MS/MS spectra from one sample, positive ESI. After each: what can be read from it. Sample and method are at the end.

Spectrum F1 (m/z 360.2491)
70.067 24
72.083 29
86.097 76 C5H12N+
120.077 29 C3H10N3O2+
130.085 53 C6H12NO2+
148.098 100 C6H14NO3+
185.160 38
185.172 36
213.126 41 C15H17O+
229.155 68 C11H21N2O3+
Best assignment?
Likely formula C17H33N3O5 ([M+H]+, ion C17H34N3O5+). Observed at 587 s.

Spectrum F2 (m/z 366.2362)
91.057 5
140.071 10 C7H10NO2+
154.078 6
249.144 3
267.171 82 C14H23N2O3+
366.235 100 C17H33N3NaO4+ precursor
What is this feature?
Likely formula C17H33N3O4 ([M+Na]+, ion C17H33N3NaO4+). Observed at 594 s.

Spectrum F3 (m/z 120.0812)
50.017 15
51.024 52 C4H3+
60.988 41
65.042 11
77.039 100 C6H5+
80.053 10
91.052 42
103.051 40
118.066 8
120.079 45
What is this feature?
Ion formula C8H10N+; adduct and structure open. Possibly formed in the source. Observed at 595 s.

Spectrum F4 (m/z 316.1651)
99.092 7 C5H11N2+
127.086 7
129.071 7 C10H9+
144.080 100 C10H10N+
154.066 23 C11H8N+
155.080 11
156.078 19
171.092 19 C11H11N2+
182.061 13 C12H8NO+
299.144 15
What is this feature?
Likely formula C17H21N3O3 ([M+H]+, ion C17H22N3O3+). Observed at 598 s.
Ranked candidates for C17H21N3O3 [M+H]+: 0.20 CC(C)C(NC(=O)C1Cc2c([nH]c3ccccc23)CN1)C(=O)O (in silico); 0.04 CC(C)C(NC(=O)N1CCc2c([nH]c3ccccc23)C1)C(=O)O; 0.76 not listed

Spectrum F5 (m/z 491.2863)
70.066 22 C4H8N+
70.072 10
86.094 3
182.084 11 C12H10N2+•
185.160 10
279.136 100 C14H19N2O4+
455.085 10
Identity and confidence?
Likely formula C25H38N4O6 ([M+H]+, ion C25H39N4O6+). Observed at 601 s.
Ranked candidates for C25H38N4O6 [M+H]+: 0.05 CCC(C)C(NC(=O)C(N)C(C)C)C(=O)N1CCCC1C(=O)NC(Cc1ccc(O)cc1)C(=O)O (in silico); 0.03 CC(C)CC(N)C(=O)NC(C(=O)N1CCCC1C(=O)NC(Cc1ccc(O)cc1)C(=O)O)C(C)C (in silico); 0.03 CCC(C)C(N)C(=O)NC(C(=O)N1CCCC1C(=O)NC(Cc1ccc(O)cc1)C(=O)O)C(C)C (in silico); 0.03 CC(C)CC(NC(=O)C(N)C(C)C)C(=O)N1CCCC1C(=O)NC(Cc1ccc(O)cc1)C(=O)O (in silico); 0.86 not listed

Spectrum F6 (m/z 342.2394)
69.071 2 C5H9+
70.066 52 C4H8N+
86.097 10 C5H12N+
132.103 2
183.149 13 C10H19N2O+
211.146 9 C11H19N2O2+
229.154 100 C11H21N2O3+
342.239 14 C17H32N3O4+ precursor
What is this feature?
Level 2: diprotin A | C17H31N3O4 | [M+H]+ | CCC(C)C(N)C(=O)N1CCCC1C(=O)NC(C(=O)O)C(C)CC Isomers are not excluded. Class: Carboxylic acids and derivatives. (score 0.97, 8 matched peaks). Observed at 602 s.

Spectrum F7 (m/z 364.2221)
70.066 15 C4H8N+
72.084 22
120.082 100 C8H10N+
154.087 23 C8H12NO2+
219.154 48
233.133 16
251.119 10
251.141 44
265.170 22
364.222 68 C17H31N3NaO4+ precursor
Which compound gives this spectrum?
[M+Na]+ of C17H31N3O4: diprotin A, CCC(C)C(N)C(=O)N1CCCC1C(=O)NC(C(=O)O)C(C)CC, or an isomer much like it. Class: Carboxylic acids and derivatives. Another ion of the same compound would help confirm this. Observed at 602 s.

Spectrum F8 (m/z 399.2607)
70.067 37
86.098 11 C5H12N+
157.134 11 C8H17N2O+
169.132 4
185.127 2
215.139 100 C10H19N2O3+
Identity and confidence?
Likely formula C19H34N4O5 ([M+H]+, ion C19H35N4O5+). Class: Polypeptides. Observed at 602 s.
Ranked candidates for C19H34N4O5 [M+H]+: 0.13 CCC(C)C(NC(=O)C(C)N)C(=O)N1CCCC1C(=O)NC(C(=O)O)C(C)C (in silico); 0.87 not listed

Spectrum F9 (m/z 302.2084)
57.061 3
69.071 21 C5H9+
86.098 100 C5H12N+
132.101 24 C6H14NO2+
143.117 25 C7H15N2O+
171.114 8 C8H15N2O2+
189.122 14
214.881 2
What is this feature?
Likely formula C14H27N3O4 ([M+H]+, ion C14H28N3O4+). Observed at 607 s.

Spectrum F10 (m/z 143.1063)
53.039 26 C4H5+
55.055 100 C4H7+
55.936 11
55.958 18
56.944 15
56.967 15
60.985 15
60.990 23
79.059 13
84.962 18
Which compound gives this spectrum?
Likely formula C8H14O2 ([M+H]+, ion C8H15O2+). Observed at 610 s.

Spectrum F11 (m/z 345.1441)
115.057 6
181.064 6 C13H9O+
193.074 8
195.090 100 C10H13NO3+•
206.081 16 C11H12NO3+
207.090 21 C11H13NO3+•
267.113 12 C16H15N2O2+
285.126 5 C16H17N2O3+
327.134 58 C18H19N2O4+
345.146 30 C18H21N2O5+ precursor
Best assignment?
Likely formula C18H20N2O5 ([M+H]+, ion C18H21N2O5+). Class: Harmala alkaloids. Observed at 615 s.
Ranked candidates for C18H20N2O5 [M+H]+: 0.10 CC(=O)OCC(O)C(O)CC(O)c1nccc2c1[nH]c1ccccc12 (in silico); 0.03 CC(=O)OC(CC(O)C(O)CO)c1nccc2c1[nH]c1ccccc12 (in silico); 0.87 not listed

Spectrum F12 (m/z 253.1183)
133.075 12
145.076 26 C9H9N2+
146.085 16 C9H10N2+•
147.092 56 C9H11N2+
161.108 59 C10H13N2+
175.085 9
189.103 11 C11H13N2O+
207.114 35 C11H15N2O2+
217.100 12
235.107 100 C12H15N2O3+
What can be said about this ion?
Likely formula C12H16N2O4 ([M+H]+, ion C12H17N2O4+). Class: Diazines. Observed at 617 s.
Ranked candidates for C12H16N2O4 [M+H]+: 0.43 3-ethyl-2,5-pyrazinedipropanoic acid, CCc1nc(CCC(=O)O)cnc1CCC(=O)O; 0.11 Cc1nc(CCC(=O)O)c(C)nc1CCC(=O)O; 0.03 O=C(O)CCCc1cnc(CCCC(=O)O)cn1 (in silico); 0.43 not listed

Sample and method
Source given for the study: vinegar
MS platform: Agilent 5977B,  TripleTOF5600
Run details: material: commercial vinegar
Title: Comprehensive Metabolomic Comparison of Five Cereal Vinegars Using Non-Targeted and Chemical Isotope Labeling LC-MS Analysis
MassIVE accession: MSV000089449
